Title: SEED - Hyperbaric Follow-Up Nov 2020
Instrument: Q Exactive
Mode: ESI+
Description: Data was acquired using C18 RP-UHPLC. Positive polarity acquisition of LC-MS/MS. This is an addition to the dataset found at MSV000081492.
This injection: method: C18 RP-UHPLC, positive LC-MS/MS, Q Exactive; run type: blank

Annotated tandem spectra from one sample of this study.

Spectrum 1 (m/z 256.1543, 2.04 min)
95.086 (13, C7H11+), 97.065 (9, C6H9O+), 101.060 (4, C5H9O2+), 109.065 (6, C7H9O+), 109.102 (12, C8H13+), 111.044 (16, C6H7O2+), 111.081 (9, C7H11O+), 113.060 (11, C6H9O2+), 123.081 (8, C8H11O+), 137.096 (100, C9H13O+), 139.075 (17, C8H11O2+), 139.113 (8, C9H15O+), 151.111 (4, C10H15O+), 167.106 (5, C10H15O2+), 179.106 (7), 193.124 (8), 238.145 (6, C13H20NO3+), 256.154 (47, precursor)
ID: Ion formula C13H22NO4+; adduct and structure open.

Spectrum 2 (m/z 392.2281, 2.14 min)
57.034 (9, C3H5O+), 57.071 (12, C4H9+), 69.071 (9, C5H9+), 71.086 (13, C5H11+), 81.071 (8, C6H9+), 95.086 (9, C7H11+), 97.065 (56, C6H9O+), 99.045 (37, C5H7O2+), 101.060 (22, C5H9O2+), 109.065 (9, C7H9O+), 111.045 (9, C6H7O2+), 111.081 (10, C7H11O+), 113.060 (27, C6H9O2+), 115.076 (19, C6H11O2+), 123.081 (15, C8H11O+), 149.023 (100, C8H5O3+), 150.027 (14), 167.034 (7, C8H7O4+)
ID: Likely formula C18H30O8 ([M+NH4]+, ion C18H34NO8+).

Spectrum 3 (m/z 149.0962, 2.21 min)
55.019 (9, C3H3O+), 55.055 (7, C4H7+), 65.039 (8, C5H5+), 67.936 (9), 69.071 (16, C5H9+), 79.055 (16, C6H7+), 91.055 (57, C7H7+), 93.070 (83, C7H9+), 95.050 (16, C6H7O+), 105.070 (33, C8H9+), 107.086 (94, C8H11+), 121.029 (44), 121.065 (24, C8H9O+), 121.102 (88, C9H13+), 126.972 (8), 129.070 (7), 131.086 (26, C10H11+), 149.096 (100, precursor)
ID: Ion formula C10H13O+; adduct and structure open.

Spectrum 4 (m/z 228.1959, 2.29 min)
55.055 (27, C4H7+), 67.055 (38, C5H7+), 69.071 (21, C5H9+), 81.071 (46, C6H9+), 83.086 (47, C6H11+), 93.070 (19, C7H9+), 95.086 (100, C7H11+), 97.102 (23, C7H13+), 109.065 (27, C7H9O+), 109.102 (70, C8H13+), 119.086 (17, C9H11+), 121.101 (16, C9H13+), 123.081 (26, C8H11O+), 133.102 (26, C10H13+), 169.086 (17), 172.990 (24), 175.148 (65, C13H19+), 193.159 (27, C13H21O+)
ID: Ion formula C13H26NO2+; adduct and structure open.

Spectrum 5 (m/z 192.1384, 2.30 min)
95.086 (21, C7H11+), 107.086 (32, C8H11+), 109.066 (23, C7H9O+), 109.102 (31, C8H13+), 119.050 (100, C8H7O+), 119.086 (33, C9H11+), 121.102 (21, C9H13+), 123.081 (26, C8H11O+), 123.118 (15, C9H15+), 133.101 (31, C10H13+), 135.081 (46, C9H11O+), 135.117 (20, C10H15+), 147.117 (31, C11H15+), 149.097 (19, C10H13O+), 151.076 (20), 151.112 (76, C10H15O+), 175.112 (38, C12H15O+), 192.138 (70, precursor)
ID: Ion formula C12H18NO+; adduct and structure open.

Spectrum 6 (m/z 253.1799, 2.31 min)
69.071 (19, C5H9+), 95.086 (22, C7H11+), 107.086 (34, C8H11+), 109.065 (22, C7H9O+), 109.101 (55, C8H13+), 111.081 (23, C7H11O+), 119.086 (18, C9H11+), 121.101 (35, C9H13+), 123.081 (46, C8H11O+), 133.101 (22, C10H13+), 135.081 (19, C9H11O+), 137.096 (34, C9H13O+), 149.133 (100, C11H17+), 159.117 (32, C12H15+), 167.144 (17, C11H19O+), 172.990 (23), 177.127 (56, C12H17O+), 253.180 (80, precursor)
ID: Likely formula C15H24O3 ([M+H]+, ion C15H25O3+).

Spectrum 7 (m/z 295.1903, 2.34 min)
69.071 (31, C5H9+), 83.087 (24, C6H11+), 95.086 (53, C7H11+), 97.066 (42, C6H9O+), 99.045 (55, C5H7O2+), 107.086 (55, C8H11+), 109.102 (75, C8H13+), 113.061 (42, C6H9O2+), 119.086 (33, C9H11+), 121.102 (37, C9H13+), 123.043 (46), 123.081 (100, C8H11O+), 123.118 (52, C9H15+), 137.097 (65, C9H13O+), 149.133 (36, C11H17+), 155.107 (26, C9H15O2+), 161.134 (27, C12H17+), 181.085 (27)
ID: Ion formula C17H27O4+; adduct and structure open.

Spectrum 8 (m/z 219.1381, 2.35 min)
57.071 (5, C4H9+), 81.071 (4, C6H9+), 95.086 (3, C7H11+), 107.086 (8, C8H11+), 121.101 (3, C9H13+), 123.081 (4, C8H11O+), 131.085 (4, C10H11+), 133.101 (6, C10H13+), 135.081 (4, C9H11O+), 159.117 (9, C12H15+), 161.096 (6, C11H13O+), 161.133 (4, C12H17+), 163.075 (15, C10H11O2+), 173.132 (6, C13H17+), 177.091 (4, C11H13O2+), 177.128 (11, C12H17O+), 205.123 (5, C13H17O2+), 219.138 (100, precursor)
ID: Ion formula C14H19O2+; adduct and structure open.

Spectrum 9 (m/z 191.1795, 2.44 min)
55.055 (13, C4H7+), 69.070 (28, C5H9+), 83.086 (26, C6H11+), 93.070 (25, C7H9+), 95.086 (39, C7H11+), 97.102 (14, C7H13+), 107.086 (72, C8H11+), 109.102 (43, C8H13+), 119.049 (29), 119.086 (11, C9H11+), 121.102 (86, C9H13+), 135.117 (100, C10H15+), 145.101 (24), 149.097 (35), 149.133 (26, C11H17+), 163.112 (15), 173.133 (18), 191.180 (98, precursor)
ID: Ion formula C14H23+; adduct and structure open.

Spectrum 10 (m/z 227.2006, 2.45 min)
57.071 (28, C4H9+), 69.071 (92, C5H9+), 81.071 (55, C6H9+), 83.086 (35, C6H11+), 95.086 (91, C7H11+), 107.086 (66, C8H11+), 109.065 (35, C7H9O+), 109.102 (89, C8H13+), 113.060 (24, C6H9O2+), 121.101 (98, C9H13+), 123.081 (90, C8H11O+), 123.117 (99, C9H15+), 125.097 (28, C8H13O+), 135.117 (57), 149.133 (50, C11H17+), 151.148 (100, C11H19+), 169.086 (40), 191.180 (83, C14H23+)
ID: Likely formula C14H26O2 ([M+H]+, ion C14H27O2+).

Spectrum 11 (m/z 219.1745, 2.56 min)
57.071 (17, C4H9+), 95.086 (7, C7H11+), 95.966 (4), 113.965 (5), 119.086 (4, C9H11+), 123.081 (4, C8H11O+), 133.102 (6, C10H13+), 140.121 (4), 159.117 (10, C12H15+), 161.095 (4), 163.112 (11, C11H15O+), 168.054 (4), 169.034 (4), 173.096 (4), 177.127 (6, C12H17O+), 219.174 (100, precursor)
ID: Ion formula C15H23O+; adduct and structure open.

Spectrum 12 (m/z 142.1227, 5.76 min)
55.055 (16, C4H7+), 58.066 (2, C3H8N+), 60.045 (35, C2H6NO+), 83.086 (13, C6H11+), 100.113 (28, C6H14N+), 113.890 (1), 118.968 (3), 121.092 (1), 142.123 (100, precursor)
ID: Ion formula C8H16NO+; adduct and structure open.

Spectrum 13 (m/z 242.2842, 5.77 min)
100.112 (2, C6H14N+), 142.159 (12, C9H20N+), 172.108 (1), 184.206 (2, C12H26N+), 186.222 (5, C12H28N+), 242.284 (100, precursor)
ID: [M]+ of C16H36N: Tetrabutylammonium, CCCC[N+](CCCC)(CCCC)CCCC, or an isomer much like it.
Candidates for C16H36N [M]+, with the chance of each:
  Tetrabutylammonium, CCCC[N+](CCCC)(CCCC)CCCC, p=0.48
  other, p=0.52

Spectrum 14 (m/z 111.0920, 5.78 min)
68.050 (1, C4H6N+), 69.045 (4, C3H5N2+), 70.029 (1), 70.066 (14, C4H8N+), 83.061 (2, C4H7N2+), 88.005 (3), 93.045 (2), 94.066 (1, C6H8N+), 96.069 (1), 97.010 (2), 111.092 (100, precursor)
ID: Ion formula C6H11N2+; adduct and structure open.

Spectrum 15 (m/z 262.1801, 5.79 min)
55.053 (1), 55.055 (9, C4H7+), 55.057 (1), 57.071 (5, C4H9+), 58.066 (24, C3H8N+), 73.029 (2, C3H5O2+), 83.086 (16, C6H11+), 100.928 (1), 117.043 (2), 189.090 (8), 245.154 (3, C16H21O2+), 262.181 (100, precursor)
ID: Likely formula C16H23NO2 ([M+H]+, ion C16H24NO2+).
Candidates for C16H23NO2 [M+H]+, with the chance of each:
  Hexylcaine, CC(CNC1CCCCC1)OC(=O)c1ccccc1, p=0.42
  (2,2,6,6-tetramethylpiperidin-4-yl) benzoate, CC1(C)CC(OC(=O)c2ccccc2)CC(C)(C)N1, p=0.04
  other, p=0.54

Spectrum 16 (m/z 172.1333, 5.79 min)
58.066 (21, C3H8N+), 60.045 (46, C2H6NO+), 62.982 (4), 74.061 (60, C3H8NO+), 85.102 (11, C6H13+), 95.086 (90, C7H11+), 96.089 (3), 98.060 (10, C5H8NO+), 100.076 (15, C5H10NO+), 112.112 (11, C7H14N+), 113.097 (25, C7H13O+), 116.071 (40, C5H10NO2+), 130.062 (3), 154.123 (14, C9H16NO+), 156.024 (7), 157.027 (9), 158.020 (6), 172.133 (100, precursor)
ID: Ion formula C9H18NO2+; adduct and structure open.

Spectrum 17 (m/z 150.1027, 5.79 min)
69.046 (1, C3H5N2+), 83.061 (1, C4H7N2+), 93.045 (3, C5H5N2+), 95.061 (1, C5H7N2+), 108.056 (2, C5H6N3+), 108.081 (2, C7H10N+), 108.905 (6), 109.076 (22, C6H9N2+), 110.060 (4), 110.072 (3, C5H8N3+), 110.084 (13), 111.080 (2), 122.097 (4), 123.092 (4, C7H11N2+), 133.076 (17, C8H9N2+), 134.072 (7, C7H8N3+), 138.091 (3), 150.103 (100, precursor)
ID: Ion formula C8H12N3+; adduct and structure open.

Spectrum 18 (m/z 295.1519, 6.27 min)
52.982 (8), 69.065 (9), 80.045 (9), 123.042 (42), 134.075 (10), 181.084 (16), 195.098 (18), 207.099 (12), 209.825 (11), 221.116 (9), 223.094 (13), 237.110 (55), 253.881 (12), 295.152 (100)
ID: Not annotated.

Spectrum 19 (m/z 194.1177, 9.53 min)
58.066 (12, C3H8N+), 135.044 (63, C8H7O2+), 151.086 (7), 194.118 (100, precursor)
ID: Likely formula C11H15NO2 ([M+H]+, ion C11H16NO2+).
Candidates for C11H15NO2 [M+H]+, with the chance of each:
  1,3-Benzodioxolylbutanamine, CCC(N)Cc1ccc2c(c1)OCO2, p=0.11
  CNC(C)Cc1cccc(C(=O)O)c1 (in silico), p=0.05
  4-[[ethyl(methyl)amino]methyl]benzoic acid, CCN(C)Cc1ccc(C(=O)O)cc1, p=0.04
  other, p=0.80

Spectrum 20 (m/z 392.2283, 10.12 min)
57.071 (11, C4H9+), 59.050 (5, C3H7O+), 71.050 (5, C4H7O+), 71.086 (13, C5H11+), 95.086 (6, C7H11+), 97.065 (20, C6H9O+), 99.044 (16, C5H7O2+), 99.081 (5, C6H11O+), 100.093 (4), 101.060 (9, C5H9O2+), 109.065 (6, C7H9O+), 111.081 (8, C7H11O+), 113.060 (12, C6H9O2+), 115.076 (6, C6H11O2+), 123.081 (14, C8H11O+), 149.024 (100, C8H5O3+), 150.027 (11), 247.870 (5)
ID: Likely formula C18H30O8 ([M+NH4]+, ion C18H34NO8+).

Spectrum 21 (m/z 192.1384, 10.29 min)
100.076 (7, C5H10NO+), 105.070 (3), 107.086 (7, C8H11+), 109.065 (6, C7H9O+), 109.102 (5, C8H13+), 119.049 (100, C8H7O+), 119.086 (5, C9H11+), 120.053 (4), 121.101 (4, C9H13+), 123.081 (5, C8H11O+), 133.101 (6, C10H13+), 135.081 (7, C9H11O+), 147.080 (3), 147.117 (4, C11H15+), 151.076 (4), 151.112 (12, C10H15O+), 175.112 (6, C12H15O+), 192.138 (64, precursor)
ID: Ion formula C12H18NO+; adduct and structure open.

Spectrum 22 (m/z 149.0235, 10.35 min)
55.055 (1), 65.039 (4, C5H5+), 67.936 (1), 69.034 (1), 79.055 (1), 91.055 (3), 93.034 (3, C6H5O+), 93.071 (6), 105.070 (2), 107.086 (8), 111.044 (2), 120.089 (1), 121.029 (24, C7H5O2+), 121.065 (2), 121.102 (8), 126.972 (1), 131.086 (2), 149.024 (100, precursor)
ID: Ion formula C8H5O3+; adduct and structure open.

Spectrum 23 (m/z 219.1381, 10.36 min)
57.071 (3, C4H9+), 81.070 (4, C6H9+), 107.086 (5, C8H11+), 119.086 (5, C9H11+), 131.086 (4, C10H11+), 133.101 (3, C10H13+), 135.081 (5, C9H11O+), 145.101 (5, C11H13+), 149.097 (3, C10H13O+), 159.117 (7, C12H15+), 161.096 (5, C11H13O+), 163.076 (17, C10H11O2+), 173.132 (9, C13H17+), 177.092 (3, C11H13O2+), 177.128 (10, C12H17O+), 201.128 (3, C14H17O+), 205.123 (4, C13H17O2+), 219.138 (100, precursor)
ID: Ion formula C14H19O2+; adduct and structure open.

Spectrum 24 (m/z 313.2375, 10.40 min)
60.045 (17), 69.071 (29, C5H9+), 81.071 (18, C6H9+), 83.086 (19, C6H11+), 95.086 (39, C7H11+), 97.065 (19, C6H9O+), 107.086 (21, C8H11+), 109.102 (100, C8H13+), 115.076 (18, C6H11O2+), 123.042 (17), 123.081 (18, C8H11O+), 123.117 (39, C9H15+), 127.112 (15, C8H15O+), 135.117 (23, C10H15+), 137.133 (18, C10H17+), 151.148 (23, C11H19+), 181.083 (32), 231.212 (18, C17H27+)
ID: Ion formula C18H33O4+; adduct and structure open.

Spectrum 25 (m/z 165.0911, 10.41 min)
81.071 (10, C6H9+), 85.029 (17, C4H5O2+), 95.086 (19, C7H11+), 105.070 (8, C8H9+), 107.086 (13, C8H11+), 109.065 (7, C7H9O+), 109.102 (20, C8H13+), 113.964 (10), 115.964 (43), 116.972 (9), 119.086 (21, C9H11+), 123.081 (100, C8H11O+), 123.117 (8), 124.087 (40), 137.096 (9, C9H13O+), 147.081 (21, C10H11O+), 148.087 (10), 165.091 (84, precursor)
ID: Ion formula C10H13O2+; adduct and structure open.

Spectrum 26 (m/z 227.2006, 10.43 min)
69.071 (67, C5H9+), 81.071 (28, C6H9+), 83.086 (32, C6H11+), 85.065 (19, C5H9O+), 93.070 (17, C7H9+), 95.086 (100, C7H11+), 97.102 (15, C7H13+), 107.086 (36, C8H11+), 109.065 (17, C7H9O+), 109.102 (99, C8H13+), 121.101 (76, C9H13+), 123.081 (45, C8H11O+), 123.117 (50, C9H15+), 135.117 (49), 149.133 (59, C11H17+), 151.148 (94, C11H19+), 169.086 (16), 191.180 (53, C14H23+)
ID: Likely formula C14H26O2 ([M+H]+, ion C14H27O2+).

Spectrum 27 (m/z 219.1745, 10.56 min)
57.071 (13, C4H9+), 57.890 (3), 58.074 (3), 109.101 (3, C8H13+), 111.045 (3), 119.086 (4, C9H11+), 123.081 (7, C8H11O+), 135.081 (5, C9H11O+), 135.117 (5, C10H15+), 159.117 (9, C12H15+), 161.096 (7, C11H13O+), 163.112 (6, C11H15O+), 173.132 (3, C13H17+), 177.128 (4, C12H17O+), 201.127 (4), 203.143 (4, C14H19O+), 219.174 (100, precursor)
ID: Ion formula C15H23O+; adduct and structure open.
Candidates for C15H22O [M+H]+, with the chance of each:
  3,5-Di-tert-butylbenzaldehyde, CC(C)(C)c1cc(C=O)cc(C(C)(C)C)c1, p=0.32
  other, p=0.68

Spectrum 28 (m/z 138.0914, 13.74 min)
95.085 (1, C7H11+), 97.076 (1), 121.089 (3, C8H11N+•), 138.092 (100, precursor)
ID: Likely formula C8H11NO ([M+H]+, ion C8H12NO+).

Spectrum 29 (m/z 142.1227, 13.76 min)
55.055 (18, C4H7+), 58.066 (4, C3H8N+), 60.045 (30, C2H6NO+), 83.050 (2, C5H7O+), 83.086 (13, C6H11+), 99.092 (1), 100.113 (27, C6H14N+), 100.957 (2), 101.097 (2, C6H13O+), 108.006 (1), 115.958 (2), 118.968 (2), 142.123 (100, precursor)
ID: Ion formula C8H16NO+; adduct and structure open.

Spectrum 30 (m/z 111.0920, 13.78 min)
55.055 (1), 69.045 (4, C3H5N2+), 70.029 (1), 70.066 (16, C4H8N+), 83.061 (2, C4H7N2+), 88.005 (3), 89.003 (1), 93.045 (2), 93.070 (1), 94.066 (1, C6H8N+), 97.010 (1), 111.092 (100, precursor)
ID: Ion formula C6H11N2+; adduct and structure open.

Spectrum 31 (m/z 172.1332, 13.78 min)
58.066 (25, C3H8N+), 60.045 (54, C2H6NO+), 74.061 (60, C3H8NO+), 82.065 (2), 85.102 (10, C6H13+), 95.086 (100, C7H11+), 96.089 (3), 98.060 (10, C5H8NO+), 100.076 (16, C5H10NO+), 112.112 (13, C7H14N+), 113.097 (27, C7H13O+), 116.071 (43, C5H10NO2+), 130.061 (3), 154.123 (12, C9H16NO+), 156.024 (3), 157.027 (6), 157.903 (2), 172.133 (96, precursor)
ID: Ion formula C9H18NO2+; adduct and structure open.

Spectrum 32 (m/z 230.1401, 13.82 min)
58.066 (2, C3H8N+), 107.061 (3, C6H7N2+), 124.087 (4, C6H10N3+), 148.087 (10, C8H10N3+), 149.072 (2), 149.082 (3, C7H9N4+), 172.087 (4, C10H10N3+), 189.114 (11, C10H13N4+), 213.113 (2, C12H13N4+), 230.140 (100, precursor)
ID: Ion formula C12H16N5+; adduct and structure open. Likely class: Diazines.
